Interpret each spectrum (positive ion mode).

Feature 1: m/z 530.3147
over 50%: m/z 126.0221 [C2H8NO3S+] 415.3210 [C24H47O3S+ loss of C3HNO4] 476.2835 [C27H42NO4S+ loss of 3 H2O]
10 to 50%: m/z 81.0700 [C6H9+] 86.0966 [C5H12N+] 95.0866 [C7H11+] 107.0856 [C8H11+] 109.1012 [C8H13+] 145.1014 [C11H13+] 157.1013 [C12H13+] 159.1169 [C12H15+] 199.1485 [C15H19+] 213.1639 [C16H21+] 222.0797 [C8H16NO4S+] 223.1519 [C14H23S+] 227.1832 [C14H27S+] 241.1586 [C17H21O+] 253.1950 [C19H25+] 351.2683 [C25H35O+ loss of C2H13NO6S] 397.3104 416.3246 477.2869
-> Ion C27H48NO7S+, likely [M+H]+ of C27H47NO7S; structure open. Class: Steroids and steroid derivatives. (p = 0.71). Retention 230 s.
Ranked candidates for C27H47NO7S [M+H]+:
CC(CCCC(=O)NCCS(=O)(=O)O)C1CCC2C3C(O)CC4CC(O)CCC4(C)C3CC(O)C12C (in silico), p=0.14
none of these, p=0.86

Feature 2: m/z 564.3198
over 50%: m/z 413.3052 [C24H45O3S+ loss of C3H5NO6] 431.3158 [C24H47O4S+ loss of C3H3NO5]
10 to 50%: m/z 159.1167 [C12H15+] 414.3088 432.3192
up to 10%: m/z 72.0811 75.0266 [C3H7S+] 81.0700 [C6H9+] 86.0965 95.0855 [C7H11+] 107.0856 [C8H11+] 109.1013 [C8H13+] 118.0865 145.1013 [C11H13+] 147.1170 [C11H15+] 161.1324 [C12H17+] 180.1020 [C10H14NO2+] 213.1643 [C16H21+] 227.1796 [C17H23+] 241.1949 [C18H25+] 395.2940 430.3032
-> Ion C27H50NO9S+, likely [M+NH4]+ of C27H46O9S; structure open. (p = 0.97). Retention 234 s.

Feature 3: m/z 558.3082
over 50%: m/z 86.0964 [C5H12N+] 126.0221 [C2H8NO3S+]
10 to 50%: m/z 70.0654 [C4H8N+] 72.0811 [C4H10N+] 81.0701 [C6H9+] 95.0856 [C7H11+] 107.0856 [C8H11+] 109.1026 116.0707 [C5H10NO2+] 119.0856 [C9H11+] 120.0809 [C8H10N+] 121.1014 [C9H13+] 133.1031 159.1191 [C9H19S+] 208.0671 209.1325 [C16H17+] 227.1433 [C16H19O+] 337.2527 361.2524 [C26H33O+ loss of C2H15NO7S] 379.2625 [C26H35O2+ loss of C2H13NO6S] 462.2674 [C26H40NO4S+ loss of C2H8O4] 504.2887
-> Ion C28H48NO8S+, likely [M+H]+ of C28H47NO8S; structure open. (p = 0.92). Retention 212 s.

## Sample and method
Source: Mus musculus
Mass spectrometer: Q-Exactive
Preparation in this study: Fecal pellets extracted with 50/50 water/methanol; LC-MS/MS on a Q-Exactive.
Dose: 8 weeks
Material: feces
Medium: high-fat diet
Genotype: LDLR knockout
Time: collection 4
Treatment: room air control
Extract: 50/50 water/methanol
Latitude and longitude as deposited: 32.84 N, 117.26 W
Cage: 3
Setting: On counter
Data set: Mouse Fecal Metabolites
MassIVE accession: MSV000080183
